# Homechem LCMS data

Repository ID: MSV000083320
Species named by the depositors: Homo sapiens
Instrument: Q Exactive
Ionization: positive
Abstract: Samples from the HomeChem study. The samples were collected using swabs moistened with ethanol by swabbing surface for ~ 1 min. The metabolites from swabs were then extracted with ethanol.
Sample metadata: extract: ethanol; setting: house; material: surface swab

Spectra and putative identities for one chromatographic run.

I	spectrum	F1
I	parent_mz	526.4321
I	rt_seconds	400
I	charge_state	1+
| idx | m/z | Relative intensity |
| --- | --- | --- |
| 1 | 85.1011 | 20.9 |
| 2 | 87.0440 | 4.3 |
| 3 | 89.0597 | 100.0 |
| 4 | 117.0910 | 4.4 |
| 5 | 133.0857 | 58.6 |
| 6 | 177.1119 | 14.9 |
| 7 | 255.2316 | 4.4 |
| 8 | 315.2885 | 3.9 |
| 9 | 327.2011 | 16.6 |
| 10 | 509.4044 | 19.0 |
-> Ion C27H60NO8+, likely [M+NH4]+ of C27H56O8; structure open. (p = 0.95).
Peak formulas, by exact mass: 509.4044 = C27H57O8+ loss of NH3; 327.2011 = C14H31O8+; 255.2316 = C16H31O2+; 117.0910 = C6H13O2+; 87.0440 = C4H7O2+; 85.1011 = C6H13+
Possible structures for C27H56O8 [M+NH4]+ (probability): CCCCCCCCCCCCCOCCOCCOCCOCCOCCOCCOCCO (19%); CCCCCCCCCCCC(C)OCCOCCOCCOCCOCCOCCOCCO (in silico) (10%); not listed (71%)

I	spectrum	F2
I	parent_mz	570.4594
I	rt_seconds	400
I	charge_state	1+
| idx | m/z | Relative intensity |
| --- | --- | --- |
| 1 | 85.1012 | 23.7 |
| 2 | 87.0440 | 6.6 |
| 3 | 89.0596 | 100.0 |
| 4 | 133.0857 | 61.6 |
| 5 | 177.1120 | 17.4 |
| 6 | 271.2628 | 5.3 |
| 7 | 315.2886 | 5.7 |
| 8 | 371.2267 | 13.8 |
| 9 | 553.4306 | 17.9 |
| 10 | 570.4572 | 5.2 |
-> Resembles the [M+NH4]+ spectrum of Polidocanol (CCCCCCCCCCCCOCCOCCOCCOCCOCCOCCOCCOCCOCCO, m/z 600.4681); the precursor differs by -CH2O. Likely C29H60O9, observed as [M+NH4]+. The link is tentative.
Peak formulas, by exact mass: 570.4572 = C29H64NO9+ (precursor); 553.4306 = C29H61O9+ loss of NH3; 371.2267 = C16H35O9+; 271.2628 = C17H35O2+; 177.1120 = C8H17O4+; 133.0857 = C6H13O3+; 89.0596 = C4H9O2+; 87.0440 = C4H7O2+; 85.1012 = C6H13+

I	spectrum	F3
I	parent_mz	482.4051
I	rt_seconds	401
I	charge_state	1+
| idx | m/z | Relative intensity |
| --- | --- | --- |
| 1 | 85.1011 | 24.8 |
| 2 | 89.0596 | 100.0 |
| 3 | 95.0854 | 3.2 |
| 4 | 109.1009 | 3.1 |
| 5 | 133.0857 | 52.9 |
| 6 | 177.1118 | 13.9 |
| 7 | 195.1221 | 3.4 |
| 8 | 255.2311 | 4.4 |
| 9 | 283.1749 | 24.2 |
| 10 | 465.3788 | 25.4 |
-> Ion C25H56NO7+, likely [M+NH4]+ of C25H52O7; structure open. (p = 0.98).
Peak formulas, by exact mass: 465.3788 = C25H53O7+ loss of NH3; 283.1749 = C12H27O7+; 255.2311 = C16H31O2+; 85.1011 = C6H13+
Possible structures for C25H52O7 [M+NH4]+ (probability): CCCCCCCCCCCCCOCCOCCOCCOCCOCCOCCO (30%); CC(C)CCCCCCCCCCOCCOCCOCCOCCOCCOCCO (9%); not listed (61%)

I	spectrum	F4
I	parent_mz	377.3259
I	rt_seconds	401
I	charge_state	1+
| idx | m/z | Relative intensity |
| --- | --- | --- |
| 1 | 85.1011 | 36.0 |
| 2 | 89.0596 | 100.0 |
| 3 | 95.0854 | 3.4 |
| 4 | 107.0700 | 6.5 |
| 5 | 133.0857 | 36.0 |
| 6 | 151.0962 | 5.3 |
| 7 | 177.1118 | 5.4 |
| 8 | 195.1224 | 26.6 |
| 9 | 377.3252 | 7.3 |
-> Composition C21H45O5+; not identified further. Likely class: Organooxygen compounds. (p = 1.00).
Peak formulas, by exact mass: 377.3252 = C21H45O5+ (precursor); 195.1224 = C8H19O5+; 151.0962 = C6H15O4+; 107.0700 = C4H11O3+; 85.1011 = C6H13+

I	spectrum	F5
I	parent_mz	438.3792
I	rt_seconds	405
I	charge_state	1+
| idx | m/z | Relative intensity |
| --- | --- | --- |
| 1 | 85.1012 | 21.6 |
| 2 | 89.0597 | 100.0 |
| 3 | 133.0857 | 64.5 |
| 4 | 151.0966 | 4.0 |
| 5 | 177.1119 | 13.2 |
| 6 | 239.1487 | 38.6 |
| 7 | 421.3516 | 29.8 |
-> Ion C23H52NO6+, likely [M+NH4]+ of C23H48O6; structure open. Likely class: Organooxygen compounds. (p = 0.98).
Peak formulas, by exact mass: 421.3516 = C23H49O6+ loss of NH3; 239.1487 = C10H23O6+; 85.1012 = C6H13+
Possible structures for C23H48O6 [M+NH4]+ (probability): 2-[2-[2-[2-(2-tridecoxyethoxy)ethoxy]ethoxy]ethoxy]ethanol, CCCCCCCCCCCCCOCCOCCOCCOCCOCCO (30%); not listed (70%)

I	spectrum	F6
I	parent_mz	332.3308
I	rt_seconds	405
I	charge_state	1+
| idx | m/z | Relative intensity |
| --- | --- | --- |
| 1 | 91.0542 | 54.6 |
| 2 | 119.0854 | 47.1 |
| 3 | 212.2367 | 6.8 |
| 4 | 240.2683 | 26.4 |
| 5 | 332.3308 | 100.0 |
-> Ion formula probably C23H42N+. (p = 0.79).
Peak formulas, by exact mass: 332.3308 = C23H42N+ (precursor); 240.2683 = C16H34N+ loss of C7H8; 212.2367 = C14H30N+; 119.0854 = C9H11+; 91.0542 = C7H7+

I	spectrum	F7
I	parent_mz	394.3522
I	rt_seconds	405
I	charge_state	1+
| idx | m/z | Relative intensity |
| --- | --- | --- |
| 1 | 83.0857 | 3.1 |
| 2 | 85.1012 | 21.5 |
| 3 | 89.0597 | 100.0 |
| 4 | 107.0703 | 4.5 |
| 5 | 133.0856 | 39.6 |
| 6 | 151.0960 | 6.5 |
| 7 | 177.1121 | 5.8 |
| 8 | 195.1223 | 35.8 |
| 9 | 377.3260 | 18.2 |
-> Ion C21H48NO5+, likely [M+NH4]+ of C21H44O5; structure open. Likely class: Organooxygen compounds. (p = 0.95).
Peak formulas, by exact mass: 377.3260 = C21H45O5+ loss of NH3; 195.1223 = C8H19O5+; 151.0960 = C6H15O4+; 107.0703 = C4H11O3+; 85.1012 = C6H13+
Possible structures for C21H44O5 [M+NH4]+ (probability): 2-[2-[2-(2-tridecoxyethoxy)ethoxy]ethoxy]ethanol, CCCCCCCCCCCCCOCCOCCOCCOCCO (13%); 2-[2-[2-(2-tridecan-7-yloxyethoxy)ethoxy]ethoxy]ethanol, CCCCCCC(CCCCCC)OCCOCCOCCOCCO (6%); CCCCCCCCCCCC(C)OCCOCCOCCOCCO (in silico) (4%); not listed (77%)

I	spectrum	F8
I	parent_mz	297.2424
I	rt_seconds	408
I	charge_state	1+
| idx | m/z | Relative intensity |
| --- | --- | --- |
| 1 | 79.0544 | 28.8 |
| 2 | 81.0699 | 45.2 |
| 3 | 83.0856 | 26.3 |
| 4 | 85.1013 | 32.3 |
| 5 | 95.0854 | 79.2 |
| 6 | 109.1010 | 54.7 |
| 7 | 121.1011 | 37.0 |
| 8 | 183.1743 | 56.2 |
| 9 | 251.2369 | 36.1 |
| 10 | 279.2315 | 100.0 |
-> Composition C18H33O3+; not identified further. (p = 1.00).
Peak formulas, by exact mass: 279.2315 = C18H31O2+ loss of H2O; 251.2369 = C17H31O+ loss of CH2O2; 183.1743 = C12H23O+; 121.1011 = C9H13+; 109.1010 = C8H13+; 95.0854 = C7H11+; 85.1013 = C6H13+; 83.0856 = C6H11+; 81.0699 = C6H9+; 79.0544 = C6H7+

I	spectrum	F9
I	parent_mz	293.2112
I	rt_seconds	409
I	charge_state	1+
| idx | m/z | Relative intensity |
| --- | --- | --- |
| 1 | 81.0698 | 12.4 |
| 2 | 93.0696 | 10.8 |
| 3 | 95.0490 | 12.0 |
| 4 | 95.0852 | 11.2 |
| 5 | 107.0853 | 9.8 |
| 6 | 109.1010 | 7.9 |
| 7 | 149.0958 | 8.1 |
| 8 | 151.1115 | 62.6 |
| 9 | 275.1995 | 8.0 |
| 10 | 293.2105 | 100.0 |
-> Composition C18H29O3+; not identified further. (p = 1.00).
Peak formulas, by exact mass: 293.2105 = C18H29O3+ (precursor); 275.1995 = C18H27O2+ loss of H2O; 151.1115 = C10H15O+; 149.0958 = C10H13O+; 109.1010 = C8H13+; 107.0853 = C8H11+; 95.0852 = C7H11+; 95.0490 = C6H7O+; 93.0696 = C7H9+; 81.0698 = C6H9+

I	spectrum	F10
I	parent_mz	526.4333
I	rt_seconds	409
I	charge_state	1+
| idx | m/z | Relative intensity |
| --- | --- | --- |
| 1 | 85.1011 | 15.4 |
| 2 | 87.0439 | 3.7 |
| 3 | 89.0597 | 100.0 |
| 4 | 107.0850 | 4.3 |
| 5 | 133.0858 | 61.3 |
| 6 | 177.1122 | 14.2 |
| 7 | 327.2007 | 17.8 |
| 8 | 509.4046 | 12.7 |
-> Ion C27H60NO8+, likely [M+NH4]+ of C27H56O8; structure open. Likely class: Organooxygen compounds. (p = 0.96).
Peak formulas, by exact mass: 509.4046 = C27H57O8+ loss of NH3; 327.2007 = C14H31O8+; 107.0850 = C8H11+; 85.1011 = C6H13+
Possible structures for C27H56O8 [M+NH4]+ (probability): CCCCCCCCCCCCCOCCOCCOCCOCCOCCOCCOCCO (19%); CCCCCCCCCCCC(C)OCCOCCOCCOCCOCCOCCOCCO (in silico) (10%); not listed (71%)

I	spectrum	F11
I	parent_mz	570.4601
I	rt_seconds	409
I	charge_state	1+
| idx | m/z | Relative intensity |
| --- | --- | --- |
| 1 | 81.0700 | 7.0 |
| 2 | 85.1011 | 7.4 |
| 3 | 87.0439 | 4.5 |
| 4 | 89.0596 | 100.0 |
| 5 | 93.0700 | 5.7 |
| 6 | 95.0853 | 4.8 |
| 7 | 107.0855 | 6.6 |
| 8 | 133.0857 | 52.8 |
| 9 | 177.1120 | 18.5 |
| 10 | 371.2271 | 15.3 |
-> Ion C29H64NO9+, likely [M+NH4]+ of C29H60O9; structure open. Likely class: Organooxygen compounds. (p = 0.93).
Peak formulas, by exact mass: 371.2271 = C16H35O9+; 177.1120 = C8H17O4+; 133.0857 = C6H13O3+; 107.0855 = C8H11+; 95.0853 = C7H11+; 93.0700 = C7H9+; 89.0596 = C4H9O2+; 87.0439 = C4H7O2+; 85.1011 = C6H13+; 81.0700 = C6H9+
Possible structures for C29H60O9 [M+NH4]+ (probability): CCCCCCCCCCCC(C)OCCOCCOCCOCCOCCOCCOCCOCCO (26%); CCCCCCCCCCCCCOCCOCCOCCOCCOCCOCCOCCOCCO (14%); CCCCCCCCCCC(CC)OCCOCCOCCOCCOCCOCCOCCOCCO (in silico) (4%); CCCCCCC(CCCCCC)OCCOCCOCCOCCOCCOCCOCCOCCO (in silico) (3%); not listed (53%)

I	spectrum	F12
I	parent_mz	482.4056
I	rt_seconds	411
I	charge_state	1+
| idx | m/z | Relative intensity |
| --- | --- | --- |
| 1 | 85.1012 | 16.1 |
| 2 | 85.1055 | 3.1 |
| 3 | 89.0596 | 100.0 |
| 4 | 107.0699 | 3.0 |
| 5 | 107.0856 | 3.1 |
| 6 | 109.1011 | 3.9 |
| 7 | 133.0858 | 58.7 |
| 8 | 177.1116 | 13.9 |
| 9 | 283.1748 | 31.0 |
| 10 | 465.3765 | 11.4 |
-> Ion C25H56NO7+, likely [M+NH4]+ of C25H52O7; structure open. Likely class: Organooxygen compounds. (p = 0.96).
Peak formulas, by exact mass: 465.3765 = C25H53O7+ loss of NH3; 283.1748 = C12H27O7+; 85.1012 = C6H13+
Possible structures for C25H52O7 [M+NH4]+ (probability): CCCCCCCCCCCCCOCCOCCOCCOCCOCCOCCO (30%); CC(C)CCCCCCCCCCOCCOCCOCCOCCOCCOCCO (9%); not listed (61%)

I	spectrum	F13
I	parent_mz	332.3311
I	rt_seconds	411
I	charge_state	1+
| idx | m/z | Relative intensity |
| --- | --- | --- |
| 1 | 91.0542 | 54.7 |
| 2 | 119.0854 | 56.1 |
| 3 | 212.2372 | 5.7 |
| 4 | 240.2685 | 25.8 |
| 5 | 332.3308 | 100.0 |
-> Ion formula probably C23H42N+. (p = 0.79).
Peak formulas, by exact mass: 332.3308 = C23H42N+ (precursor); 240.2685 = C16H34N+ loss of C7H8; 212.2372 = C14H30N+; 119.0854 = C9H11+; 91.0542 = C7H7+

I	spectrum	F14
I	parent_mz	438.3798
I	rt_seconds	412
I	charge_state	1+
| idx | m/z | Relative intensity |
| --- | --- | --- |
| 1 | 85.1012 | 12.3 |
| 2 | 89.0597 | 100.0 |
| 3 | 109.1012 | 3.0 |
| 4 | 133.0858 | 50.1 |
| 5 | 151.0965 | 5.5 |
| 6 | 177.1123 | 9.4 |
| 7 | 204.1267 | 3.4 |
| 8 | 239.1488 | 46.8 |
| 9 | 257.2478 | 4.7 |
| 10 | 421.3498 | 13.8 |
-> Ion C23H52NO6+, likely [M+NH4]+ of C23H48O6; structure open. Likely class: Organooxygen compounds. (p = 0.97).
Peak formulas, by exact mass: 239.1488 = C10H23O6+; 151.0965 = C6H15O4+; 85.1012 = C6H13+
Possible structures for C23H48O6 [M+NH4]+ (probability): 2-[2-[2-[2-(2-tridecoxyethoxy)ethoxy]ethoxy]ethoxy]ethanol, CCCCCCCCCCCCCOCCOCCOCCOCCOCCO (30%); not listed (70%)

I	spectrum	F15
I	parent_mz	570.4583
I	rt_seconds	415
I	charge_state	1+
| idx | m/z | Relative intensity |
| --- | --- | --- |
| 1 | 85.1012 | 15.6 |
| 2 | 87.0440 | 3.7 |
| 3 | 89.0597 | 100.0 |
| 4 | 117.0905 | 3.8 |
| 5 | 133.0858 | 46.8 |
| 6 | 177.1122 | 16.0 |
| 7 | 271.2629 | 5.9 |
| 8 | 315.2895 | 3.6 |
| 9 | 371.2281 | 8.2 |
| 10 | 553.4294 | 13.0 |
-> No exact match. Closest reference: Polidocanol, CCCCCCCCCCCCOCCOCCOCCOCCOCCOCCOCCOCCOCCO ([M+NH4]+ 600.4681), shifted by -30.0106 (-CH2O). Formula C29H60O9, [M+NH4]+. The link is tentative.
Peak formulas, by exact mass: 553.4294 = C29H61O9+ loss of NH3; 371.2281 = C16H35O9+; 271.2629 = C17H35O2+; 177.1122 = C8H17O4+; 133.0858 = C6H13O3+; 117.0905 = C6H13O2+; 89.0597 = C4H9O2+; 87.0440 = C4H7O2+; 85.1012 = C6H13+

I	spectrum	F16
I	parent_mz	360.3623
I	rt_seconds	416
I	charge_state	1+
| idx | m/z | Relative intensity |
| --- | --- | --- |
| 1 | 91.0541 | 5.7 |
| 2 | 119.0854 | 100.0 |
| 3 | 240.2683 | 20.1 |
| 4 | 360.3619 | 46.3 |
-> Composition C25H46N+; not identified further. Likely class: Benzene and substituted derivatives. (p = 1.00).
Peak formulas, by exact mass: 360.3619 = C25H46N+ (precursor); 240.2683 = C16H34N+; 119.0854 = C9H11+; 91.0541 = C7H7+

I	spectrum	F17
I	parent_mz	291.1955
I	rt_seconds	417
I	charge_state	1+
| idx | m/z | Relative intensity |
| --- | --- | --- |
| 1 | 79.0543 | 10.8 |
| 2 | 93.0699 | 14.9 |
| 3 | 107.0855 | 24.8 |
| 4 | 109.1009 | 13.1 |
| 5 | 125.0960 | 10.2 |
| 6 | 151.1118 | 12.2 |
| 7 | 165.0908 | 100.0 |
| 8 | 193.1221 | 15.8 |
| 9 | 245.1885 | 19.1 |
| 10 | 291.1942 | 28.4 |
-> Composition C18H27O3+; not identified further. (p = 1.00).
Peak formulas, by exact mass: 291.1942 = C18H27O3+ (precursor); 193.1221 = C12H17O2+ loss of C6H10O; 165.0908 = C10H13O2+; 151.1118 = C10H15O+; 109.1009 = C8H13+; 107.0855 = C8H11+; 93.0699 = C7H9+; 79.0543 = C6H7+

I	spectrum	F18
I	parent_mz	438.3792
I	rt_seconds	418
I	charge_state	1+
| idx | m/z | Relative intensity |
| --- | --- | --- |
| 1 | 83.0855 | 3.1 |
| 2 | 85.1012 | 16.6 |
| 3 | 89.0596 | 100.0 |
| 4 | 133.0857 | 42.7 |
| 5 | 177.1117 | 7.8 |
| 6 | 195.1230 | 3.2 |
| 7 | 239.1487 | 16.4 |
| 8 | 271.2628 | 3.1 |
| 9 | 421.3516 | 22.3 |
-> Ion C23H52NO6+, likely [M+NH4]+ of C23H48O6; structure open. Likely class: Organooxygen compounds. (p = 0.99).
Peak formulas, by exact mass: 421.3516 = C23H49O6+ loss of NH3; 239.1487 = C10H23O6+; 85.1012 = C6H13+
Possible structures for C23H48O6 [M+NH4]+ (probability): 2-[2-[2-[2-(2-tridecoxyethoxy)ethoxy]ethoxy]ethoxy]ethanol, CCCCCCCCCCCCCOCCOCCOCCOCCOCCO (30%); not listed (70%)

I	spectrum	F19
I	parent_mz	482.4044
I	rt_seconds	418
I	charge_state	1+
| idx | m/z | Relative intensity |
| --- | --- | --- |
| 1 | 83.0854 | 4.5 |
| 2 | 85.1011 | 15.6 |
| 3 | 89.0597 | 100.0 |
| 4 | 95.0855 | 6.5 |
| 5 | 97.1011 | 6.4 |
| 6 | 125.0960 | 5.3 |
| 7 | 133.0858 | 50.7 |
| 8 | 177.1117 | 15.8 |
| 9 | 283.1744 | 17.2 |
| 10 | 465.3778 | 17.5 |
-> Ion C25H56NO7+, likely [M+NH4]+ of C25H52O7; structure open. Likely class: Organooxygen compounds. (p = 0.96).
Peak formulas, by exact mass: 465.3778 = C25H53O7+ loss of NH3; 283.1744 = C12H27O7+; 97.1011 = C7H13+; 95.0855 = C7H11+; 85.1011 = C6H13+; 83.0854 = C6H11+
Possible structures for C25H52O7 [M+NH4]+ (probability): CCCCCCCCCCCCCOCCOCCOCCOCCOCCOCCO (30%); CC(C)CCCCCCCCCCOCCOCCOCCOCCOCCOCCO (9%); not listed (61%)

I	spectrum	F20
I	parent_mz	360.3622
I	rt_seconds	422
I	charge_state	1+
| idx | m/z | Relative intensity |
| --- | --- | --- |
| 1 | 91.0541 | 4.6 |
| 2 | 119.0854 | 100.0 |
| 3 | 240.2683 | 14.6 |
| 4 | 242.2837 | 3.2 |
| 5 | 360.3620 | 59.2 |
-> Composition C25H46N+; not identified further. Likely class: Benzene and substituted derivatives. (p = 1.00).
Peak formulas, by exact mass: 360.3620 = C25H46N+ (precursor); 240.2683 = C16H34N+; 119.0854 = C9H11+; 91.0541 = C7H7+

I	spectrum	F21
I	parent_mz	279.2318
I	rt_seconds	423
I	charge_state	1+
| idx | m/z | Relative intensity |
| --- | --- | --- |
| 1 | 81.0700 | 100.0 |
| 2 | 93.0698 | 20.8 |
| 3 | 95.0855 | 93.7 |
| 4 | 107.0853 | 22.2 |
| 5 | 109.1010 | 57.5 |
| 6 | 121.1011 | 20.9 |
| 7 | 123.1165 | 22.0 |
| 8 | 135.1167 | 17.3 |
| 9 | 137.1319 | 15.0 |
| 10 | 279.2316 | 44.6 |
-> Level 3: C18H30O2 | [M+H]+ | FA 18:3 or isomer. Belongs to fatty acid.
Peak formulas, by exact mass: 279.2316 = C18H31O2+ (precursor); 137.1319 = C10H17+; 135.1167 = C10H15+; 123.1165 = C9H15+; 121.1011 = C9H13+; 109.1010 = C8H13+; 107.0853 = C8H11+; 95.0855 = C7H11+; 93.0698 = C7H9+; 81.0700 = C6H9+

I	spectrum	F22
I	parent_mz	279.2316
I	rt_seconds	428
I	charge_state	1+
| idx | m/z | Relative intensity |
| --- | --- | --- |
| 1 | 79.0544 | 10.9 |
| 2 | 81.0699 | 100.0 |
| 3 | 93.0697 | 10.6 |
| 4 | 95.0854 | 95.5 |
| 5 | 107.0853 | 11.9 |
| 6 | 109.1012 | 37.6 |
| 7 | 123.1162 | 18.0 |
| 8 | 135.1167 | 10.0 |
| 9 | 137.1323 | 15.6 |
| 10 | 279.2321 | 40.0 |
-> FA 18:3, C18H30O2, [M+H]+ (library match). Belongs to fatty acid.
Peak formulas, by exact mass: 279.2321 = C18H31O2+ (precursor); 137.1323 = C10H17+; 135.1167 = C10H15+; 123.1162 = C9H15+; 109.1012 = C8H13+; 107.0853 = C8H11+; 95.0854 = C7H11+; 93.0697 = C7H9+; 81.0699 = C6H9+; 79.0544 = C6H7+

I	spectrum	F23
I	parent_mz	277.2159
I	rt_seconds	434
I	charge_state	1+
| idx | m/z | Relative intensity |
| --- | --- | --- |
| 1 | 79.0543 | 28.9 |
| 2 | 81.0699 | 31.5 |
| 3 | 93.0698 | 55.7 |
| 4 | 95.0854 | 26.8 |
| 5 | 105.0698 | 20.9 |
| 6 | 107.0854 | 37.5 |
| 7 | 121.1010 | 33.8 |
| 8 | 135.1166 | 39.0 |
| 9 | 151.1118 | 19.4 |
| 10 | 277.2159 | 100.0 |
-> Composition C18H29O2+; not identified further. (p = 1.00).
Peak formulas, by exact mass: 277.2159 = C18H29O2+ (precursor); 151.1118 = C10H15O+; 135.1166 = C10H15+; 121.1010 = C9H13+; 107.0854 = C8H11+; 105.0698 = C8H9+; 95.0854 = C7H11+; 93.0698 = C7H9+; 81.0699 = C6H9+; 79.0543 = C6H7+

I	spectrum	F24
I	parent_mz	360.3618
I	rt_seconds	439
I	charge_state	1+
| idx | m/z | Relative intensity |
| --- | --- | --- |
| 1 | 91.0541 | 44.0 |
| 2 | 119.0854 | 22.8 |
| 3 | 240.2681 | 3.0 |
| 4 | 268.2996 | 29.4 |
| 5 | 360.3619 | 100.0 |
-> Cetalkonium, CCCCCCCCCCCCCCCC[N+](C)(C)Cc1ccccc1 or a close isomer (C25H46N, [M]+). Likely class: Benzene and substituted derivatives. (p = 0.96).
Peak formulas, by exact mass: 360.3619 = C25H46N+ (precursor); 268.2996 = C18H38N+ loss of C7H8; 240.2681 = C16H34N+; 119.0854 = C9H11+; 91.0541 = C7H7+
Possible structures for C25H46N [M]+ (probability): Cetalkonium, CCCCCCCCCCCCCCCC[N+](C)(C)Cc1ccccc1 (96%); not listed (4%)

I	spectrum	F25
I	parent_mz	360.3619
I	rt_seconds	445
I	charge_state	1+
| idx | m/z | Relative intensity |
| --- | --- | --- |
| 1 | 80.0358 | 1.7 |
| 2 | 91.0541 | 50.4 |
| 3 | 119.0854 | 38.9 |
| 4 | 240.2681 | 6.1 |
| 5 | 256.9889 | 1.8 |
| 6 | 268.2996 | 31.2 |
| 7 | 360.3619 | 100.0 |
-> Cetalkonium, CCCCCCCCCCCCCCCC[N+](C)(C)Cc1ccccc1 or a close isomer (C25H46N, [M]+). Likely class: Benzene and substituted derivatives. (p = 0.95).
Peak formulas, by exact mass: 360.3619 = C25H46N+ (precursor); 268.2996 = C18H38N+ loss of C7H8; 240.2681 = C16H34N+; 119.0854 = C9H11+; 91.0541 = C7H7+
Possible structures for C25H46N [M]+ (probability): Cetalkonium, CCCCCCCCCCCCCCCC[N+](C)(C)Cc1ccccc1 (95%); not listed (5%)

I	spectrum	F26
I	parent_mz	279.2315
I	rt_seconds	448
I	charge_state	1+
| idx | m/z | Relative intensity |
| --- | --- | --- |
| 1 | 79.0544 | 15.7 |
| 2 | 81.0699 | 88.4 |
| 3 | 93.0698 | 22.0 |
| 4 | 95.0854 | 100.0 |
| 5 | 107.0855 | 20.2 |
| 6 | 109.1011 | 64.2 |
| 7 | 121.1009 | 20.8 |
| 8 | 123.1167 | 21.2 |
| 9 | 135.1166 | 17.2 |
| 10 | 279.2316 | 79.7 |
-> Composition C18H31O2+; not identified further. Likely class: Fatty Acyls. (p = 1.00).
Peak formulas, by exact mass: 279.2316 = C18H31O2+ (precursor); 135.1166 = C10H15+; 123.1167 = C9H15+; 121.1009 = C9H13+; 109.1011 = C8H13+; 107.0855 = C8H11+; 95.0854 = C7H11+; 93.0698 = C7H9+; 81.0699 = C6H9+; 79.0544 = C6H7+

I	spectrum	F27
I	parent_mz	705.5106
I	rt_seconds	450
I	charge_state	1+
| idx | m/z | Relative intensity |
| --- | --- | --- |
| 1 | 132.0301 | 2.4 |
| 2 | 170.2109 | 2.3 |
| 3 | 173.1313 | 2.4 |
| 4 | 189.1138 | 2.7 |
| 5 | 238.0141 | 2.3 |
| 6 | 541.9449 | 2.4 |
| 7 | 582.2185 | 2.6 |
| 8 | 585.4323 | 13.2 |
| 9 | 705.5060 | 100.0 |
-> Unassigned.

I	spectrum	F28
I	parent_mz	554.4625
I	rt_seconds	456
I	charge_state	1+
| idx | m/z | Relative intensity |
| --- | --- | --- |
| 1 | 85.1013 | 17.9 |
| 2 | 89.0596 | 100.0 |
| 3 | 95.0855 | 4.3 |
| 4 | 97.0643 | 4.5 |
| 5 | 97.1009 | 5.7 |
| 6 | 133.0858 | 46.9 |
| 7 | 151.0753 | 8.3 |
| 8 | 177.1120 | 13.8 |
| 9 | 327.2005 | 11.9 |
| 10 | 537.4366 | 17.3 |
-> Ion C29H64NO8+, likely [M+NH4]+ of C29H60O8; structure open. (p = 0.96).
Peak formulas, by exact mass: 537.4366 = C29H61O8+ loss of NH3; 327.2005 = C14H31O8+; 151.0753 = C9H11O2+; 97.1009 = C7H13+; 97.0643 = C6H9O+; 95.0855 = C7H11+; 85.1013 = C6H13+
Possible structures for C29H60O8 [M+NH4]+ (probability): CCCCCCCCCCCCCCCOCCOCCOCCOCCOCCOCCOCCO (48%); not listed (52%)

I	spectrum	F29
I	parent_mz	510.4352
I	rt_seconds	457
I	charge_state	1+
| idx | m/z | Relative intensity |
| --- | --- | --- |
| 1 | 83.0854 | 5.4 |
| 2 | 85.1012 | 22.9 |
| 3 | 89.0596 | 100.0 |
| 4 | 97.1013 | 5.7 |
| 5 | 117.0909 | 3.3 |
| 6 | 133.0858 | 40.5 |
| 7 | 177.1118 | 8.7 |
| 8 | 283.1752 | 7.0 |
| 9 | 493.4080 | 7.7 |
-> Ion C27H60NO7+, likely [M+NH4]+ of C27H56O7; structure open. Likely class: Organooxygen compounds. (p = 0.97).
Peak formulas, by exact mass: 493.4080 = C27H57O7+ loss of NH3; 283.1752 = C12H27O7+; 97.1013 = C7H13+; 85.1012 = C6H13+; 83.0854 = C6H11+
Possible structures for C27H56O7 [M+NH4]+ (probability): CCCCCCCCCCCCCCCOCCOCCOCCOCCOCCOCCO (50%); not listed (50%)

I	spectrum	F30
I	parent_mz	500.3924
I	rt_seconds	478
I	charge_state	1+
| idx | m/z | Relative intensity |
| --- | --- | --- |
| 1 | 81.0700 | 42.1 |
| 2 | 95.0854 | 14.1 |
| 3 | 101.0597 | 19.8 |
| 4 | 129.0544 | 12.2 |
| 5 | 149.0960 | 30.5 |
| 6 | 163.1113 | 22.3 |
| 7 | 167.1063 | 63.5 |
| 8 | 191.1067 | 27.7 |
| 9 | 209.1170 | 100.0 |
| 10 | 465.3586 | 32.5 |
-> Ion C28H54NO6+, likely [M+NH4]+ of C28H50O6; structure open. (p = 0.99).
Peak formulas, by exact mass: 465.3586 = C28H49O5+ loss of H2O + NH3; 209.1170 = C12H17O3+; 191.1067 = C12H15O2+; 167.1063 = C10H15O2+; 163.1113 = C11H15O+; 149.0960 = C10H13O+; 129.0544 = C6H9O3+; 101.0597 = C5H9O2+; 95.0854 = C7H11+; 81.0700 = C6H9+

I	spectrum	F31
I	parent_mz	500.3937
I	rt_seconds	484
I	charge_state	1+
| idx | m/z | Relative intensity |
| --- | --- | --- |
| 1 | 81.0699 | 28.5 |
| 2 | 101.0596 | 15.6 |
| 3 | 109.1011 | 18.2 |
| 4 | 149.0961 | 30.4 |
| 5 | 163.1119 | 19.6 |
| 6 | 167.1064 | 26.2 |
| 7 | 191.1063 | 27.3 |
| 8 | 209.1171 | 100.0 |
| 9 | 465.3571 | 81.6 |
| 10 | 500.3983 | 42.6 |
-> Composition C28H54NO6+; not identified further. (p = 1.00).
Peak formulas, by exact mass: 500.3983 = C28H54NO6+ (precursor); 465.3571 = C28H49O5+ loss of H2O + NH3; 209.1171 = C12H17O3+; 191.1063 = C12H15O2+; 167.1064 = C10H15O2+; 163.1119 = C11H15O+; 149.0961 = C10H13O+; 109.1011 = C8H13+; 101.0596 = C5H9O2+; 81.0699 = C6H9+

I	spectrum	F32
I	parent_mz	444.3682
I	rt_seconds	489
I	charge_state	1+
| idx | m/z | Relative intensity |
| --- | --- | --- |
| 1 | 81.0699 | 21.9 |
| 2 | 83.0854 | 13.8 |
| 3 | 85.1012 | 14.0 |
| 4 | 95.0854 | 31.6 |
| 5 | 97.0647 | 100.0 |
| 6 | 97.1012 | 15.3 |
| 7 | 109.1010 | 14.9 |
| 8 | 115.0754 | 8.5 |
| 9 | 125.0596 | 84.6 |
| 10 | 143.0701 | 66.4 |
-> Ion C25H50NO5+, likely [M+NH4]+ of C25H46O5; structure open. Likely class: Fatty Acyls. (p = 0.99).
Peak formulas, by exact mass: 143.0701 = C7H11O3+; 125.0596 = C7H9O2+; 115.0754 = C6H11O2+; 109.1010 = C8H13+; 97.1012 = C7H13+; 97.0647 = C6H9O+; 95.0854 = C7H11+; 85.1012 = C6H13+; 83.0854 = C6H11+; 81.0699 = C6H9+

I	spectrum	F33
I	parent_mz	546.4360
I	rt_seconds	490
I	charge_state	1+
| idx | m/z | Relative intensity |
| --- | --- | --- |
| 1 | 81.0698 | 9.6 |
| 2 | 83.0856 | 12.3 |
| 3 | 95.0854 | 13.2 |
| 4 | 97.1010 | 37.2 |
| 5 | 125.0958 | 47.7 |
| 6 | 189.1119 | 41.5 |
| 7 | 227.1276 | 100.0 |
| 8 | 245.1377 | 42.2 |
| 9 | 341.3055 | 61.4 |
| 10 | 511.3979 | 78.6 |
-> Composition C30H60NO7+; not identified further. (p = 1.00).
Peak formulas, by exact mass: 511.3979 = C30H55O6+ loss of H2O + NH3; 341.3055 = C21H41O3+; 245.1377 = C12H21O5+; 227.1276 = C12H19O4+; 189.1119 = C9H17O4+; 97.1010 = C7H13+; 95.0854 = C7H11+; 83.0856 = C6H11+; 81.0698 = C6H9+

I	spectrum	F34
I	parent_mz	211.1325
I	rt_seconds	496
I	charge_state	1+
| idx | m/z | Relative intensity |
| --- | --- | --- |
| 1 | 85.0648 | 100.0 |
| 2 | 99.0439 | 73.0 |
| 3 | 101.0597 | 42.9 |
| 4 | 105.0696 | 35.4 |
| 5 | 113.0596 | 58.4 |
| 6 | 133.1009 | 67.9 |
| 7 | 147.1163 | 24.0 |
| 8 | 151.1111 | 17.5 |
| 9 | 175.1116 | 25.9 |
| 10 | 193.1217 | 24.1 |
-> Composition C12H19O3+; not identified further. (p = 1.00).
Peak formulas, by exact mass: 193.1217 = C12H17O2+ loss of H2O; 175.1116 = C12H15O+ loss of 2 H2O; 151.1111 = C10H15O+ loss of C2H4O2; 147.1163 = C11H15+ loss of CH2O2 + H2O; 133.1009 = C10H13+ loss of C2H6O3; 113.0596 = C6H9O2+ loss of C6H10O; 105.0696 = C8H9+; 101.0597 = C5H9O2+; 99.0439 = C5H7O2+; 85.0648 = C5H9O+

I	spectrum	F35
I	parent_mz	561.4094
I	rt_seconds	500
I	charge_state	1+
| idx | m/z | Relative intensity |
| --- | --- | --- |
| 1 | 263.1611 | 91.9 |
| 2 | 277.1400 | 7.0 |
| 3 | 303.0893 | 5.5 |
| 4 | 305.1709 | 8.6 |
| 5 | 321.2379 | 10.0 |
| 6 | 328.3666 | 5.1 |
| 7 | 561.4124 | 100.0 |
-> Unassigned.

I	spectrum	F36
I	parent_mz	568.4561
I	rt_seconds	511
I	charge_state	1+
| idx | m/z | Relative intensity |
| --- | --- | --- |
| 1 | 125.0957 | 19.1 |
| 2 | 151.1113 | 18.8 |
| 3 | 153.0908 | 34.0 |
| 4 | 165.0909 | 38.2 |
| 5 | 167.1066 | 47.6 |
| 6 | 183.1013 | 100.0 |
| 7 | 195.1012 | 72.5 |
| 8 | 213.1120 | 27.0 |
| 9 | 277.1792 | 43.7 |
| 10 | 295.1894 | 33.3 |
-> Ion C33H62NO6+, likely [M+NH4]+ of C33H58O6; structure open. (p = 0.96).
Peak formulas, by exact mass: 295.1894 = C17H27O4+; 277.1792 = C17H25O3+; 213.1120 = C11H17O4+; 195.1012 = C11H15O3+; 183.1013 = C10H15O3+; 167.1066 = C10H15O2+; 165.0909 = C10H13O2+; 153.0908 = C9H13O2+; 151.1113 = C10H15O+

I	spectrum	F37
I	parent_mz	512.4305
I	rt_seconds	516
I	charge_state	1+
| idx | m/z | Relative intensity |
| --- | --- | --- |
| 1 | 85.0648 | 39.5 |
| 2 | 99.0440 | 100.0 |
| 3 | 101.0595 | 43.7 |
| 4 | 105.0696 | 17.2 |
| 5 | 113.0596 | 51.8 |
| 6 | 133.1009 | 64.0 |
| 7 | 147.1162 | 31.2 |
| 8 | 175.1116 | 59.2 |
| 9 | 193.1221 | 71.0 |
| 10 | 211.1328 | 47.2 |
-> Ion formula probably C30H58NO5+. (p = 0.78).
Peak formulas, by exact mass: 211.1328 = C12H19O3+; 193.1221 = C12H17O2+; 175.1116 = C12H15O+; 147.1162 = C11H15+; 133.1009 = C10H13+; 113.0596 = C6H9O2+; 105.0696 = C8H9+; 101.0595 = C5H9O2+; 99.0440 = C5H7O2+; 85.0648 = C5H9O+

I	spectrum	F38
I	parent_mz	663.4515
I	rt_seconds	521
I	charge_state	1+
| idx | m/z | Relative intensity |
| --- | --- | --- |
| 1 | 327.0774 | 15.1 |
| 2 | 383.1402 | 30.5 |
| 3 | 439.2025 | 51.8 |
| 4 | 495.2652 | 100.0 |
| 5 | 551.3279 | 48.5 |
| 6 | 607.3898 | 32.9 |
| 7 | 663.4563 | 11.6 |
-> Level 2: Tris(2,4-di-tert-butylphenyl)phosphate | C42H63O4P | [M+H]+ | CC(C)(C)c1ccc(OP(=O)(Oc2ccc(C(C)(C)C)cc2C(C)(C)C)Oc2ccc(C(C)(C)C)cc2C(C)(C)C)c(C(C)(C)C)c1.
Peak formulas, by exact mass: 663.4563 = C42H64O4P+ (precursor); 607.3898 = C38H56O4P+ loss of C4H8; 551.3279 = C34H48O4P+; 495.2652 = C30H40O4P+; 439.2025 = C26H32O4P+; 383.1402 = C22H24O4P+
